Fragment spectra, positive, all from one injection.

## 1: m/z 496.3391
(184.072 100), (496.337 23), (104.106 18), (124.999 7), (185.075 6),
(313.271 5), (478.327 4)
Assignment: LPC 16:0, C24H50NO7P, [M+H]+; lysophosphatidylcholine by its class-specific fragments. RT 421 s.
Peak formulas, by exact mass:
- 104.106 = C5H14NO+
- 124.999 = C2H6O4P+
- 184.072 = C5H15NO4P+
- 313.271 = C19H37O3+
- 478.327 = C24H49NO6P+
- 496.337 = precursor

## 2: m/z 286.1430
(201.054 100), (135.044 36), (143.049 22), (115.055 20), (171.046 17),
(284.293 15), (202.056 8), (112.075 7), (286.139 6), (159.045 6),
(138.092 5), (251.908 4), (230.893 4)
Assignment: Level 2: Piperine | C17H19NO3 | [M+H]+ | C(=O)(C=CC=Cc1ccc2c(c1)OCO2)N1CCCCC1 Isomers are not excluded. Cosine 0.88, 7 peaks. RT 589 s.
Peak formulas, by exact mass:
- 112.075 = C6H10NO+
- 115.055 = C9H7+
- 135.044 = C8H7O2+
- 143.049 = C10H7O+
- 159.045 = C10H7O2+
- 171.046 = C11H7O2+
- 201.054 = C12H9O3+

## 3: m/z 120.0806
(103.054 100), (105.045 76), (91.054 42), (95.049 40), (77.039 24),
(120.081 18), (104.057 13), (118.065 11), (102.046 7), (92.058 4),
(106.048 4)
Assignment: The ion is C8H10N+. May be an in-source fragment. RT 29 s.
Peak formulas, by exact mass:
- 77.039 = C6H5+
- 91.054 = C7H7+
- 103.054 = C8H7+
- 120.081 = precursor

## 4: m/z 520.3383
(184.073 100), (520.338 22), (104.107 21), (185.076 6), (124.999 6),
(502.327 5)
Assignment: Lipid: LPC 18:2 (C26H50NO7P, [M+H]+). RT 408 s.
Peak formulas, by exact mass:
- 104.107 = C5H14NO+
- 124.999 = C2H6O4P+
- 184.073 = C5H15NO4P+
- 502.327 = C26H49NO6P+
- 520.338 = precursor

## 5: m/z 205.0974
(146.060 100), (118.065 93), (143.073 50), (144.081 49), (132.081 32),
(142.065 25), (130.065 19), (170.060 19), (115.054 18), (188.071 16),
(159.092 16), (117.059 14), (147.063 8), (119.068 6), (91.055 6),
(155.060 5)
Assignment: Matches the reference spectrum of Tryptophan. Formula C11H12N2O2, ion [M+H]+, structure NC(Cc1c[nH]c2ccccc12)C(=O)O. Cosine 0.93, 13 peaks. RT 47 s.
Peak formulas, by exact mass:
- 91.055 = C7H7+
- 115.054 = C9H7+
- 118.065 = C8H8N+
- 130.065 = C9H8N+ indolylmethyl (quinolinium)
- 132.081 = C9H10N+
- 142.065 = C10H8N+
- 144.081 = C10H10N+
- 146.060 = C9H8NO+
- 159.092 = C10H11N2+ tryptophan immonium
- 170.060 = C11H8NO+
- 188.071 = C11H10NO2+

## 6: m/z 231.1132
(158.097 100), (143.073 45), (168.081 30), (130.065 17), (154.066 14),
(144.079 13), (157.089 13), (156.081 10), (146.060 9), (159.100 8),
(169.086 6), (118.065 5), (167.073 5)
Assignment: C13H14N2O2, seen as [M+H]+. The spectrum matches Tetrahydroharman-3-carboxylic acid, CC1NC(C(=O)O)Cc2c1[nH]c1ccccc21 (MSI level 2). RT 131 s.
Peak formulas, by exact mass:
- 118.065 = C8H8N+
- 130.065 = C9H8N+ indolylmethyl (quinolinium)
- 146.060 = C9H8NO+
- 154.066 = C11H8N+
- 156.081 = C11H10N+
- 158.097 = C11H12N+
- 168.081 = C12H10N+

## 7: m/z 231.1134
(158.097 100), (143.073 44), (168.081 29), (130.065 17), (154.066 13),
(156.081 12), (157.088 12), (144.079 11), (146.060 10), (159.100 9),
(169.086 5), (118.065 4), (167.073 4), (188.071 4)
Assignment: [M+H]+ of Tetrahydroharman-3-carboxylic acid (C13H14N2O2); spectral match. O=C(O)C1Cc2c([nH]c3ccccc23)C(C)N1. RT 89 s.
Peak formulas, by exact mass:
- 118.065 = C8H8N+
- 130.065 = C9H8N+ indolylmethyl (quinolinium)
- 146.060 = C9H8NO+
- 154.066 = C11H8N+
- 156.081 = C11H10N+
- 158.097 = C11H12N+
- 168.081 = C12H10N+
- 188.071 = C11H10NO2+

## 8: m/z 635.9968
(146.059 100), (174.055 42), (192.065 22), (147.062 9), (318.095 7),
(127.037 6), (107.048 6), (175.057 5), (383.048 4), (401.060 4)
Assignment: No confident match or formula. RT 344 s.

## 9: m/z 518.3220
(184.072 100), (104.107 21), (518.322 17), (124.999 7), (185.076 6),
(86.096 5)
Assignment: Fragments are those of a lysophosphatidylcholine. Mass fits LPC 18:3, C26H48NO7P, as [M+H]+. Double-bond position and branching are not determined. RT 390 s.
Peak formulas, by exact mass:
- 86.096 = C5H12N+
- 104.107 = C5H14NO+
- 124.999 = C2H6O4P+
- 184.072 = C5H15NO4P+
- 518.322 = precursor

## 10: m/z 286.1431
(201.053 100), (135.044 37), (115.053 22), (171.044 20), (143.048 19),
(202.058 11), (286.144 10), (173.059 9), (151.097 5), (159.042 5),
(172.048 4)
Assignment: C17H19NO3, seen as [M+H]+. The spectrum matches Piperine, O=C(C=CC=Cc1ccc2c(c1)OCO2)N1CCCCC1 (MSI level 2). (Alkaloids and derivatives). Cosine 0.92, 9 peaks. RT 363 s.
Peak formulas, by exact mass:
- 115.053 = C9H7+
- 135.044 = C8H7O2+
- 143.048 = C10H7O+
- 159.042 = C10H7O2+
- 171.044 = C11H7O2+
- 173.059 = C11H9O2+
- 201.053 = C12H9O3+
- 286.144 = precursor

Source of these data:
Source given for the study: food metagenome
MS platform: maXis
Preparation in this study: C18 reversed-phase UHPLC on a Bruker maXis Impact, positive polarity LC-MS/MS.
Study design: A test dataset of diverse food samples (plant, meat, dairy, fish, processed foods) analysed by untargeted LC-MS/MS for a food ontology and metabolomics workshop. Each run is a different food item; no experimental intervention is designed.
Run details: setting: food; method: maXis Impact C18 RP-UHPLC positive mode; material: dijon mustard
Dataset: GFOP CMI workshop test data
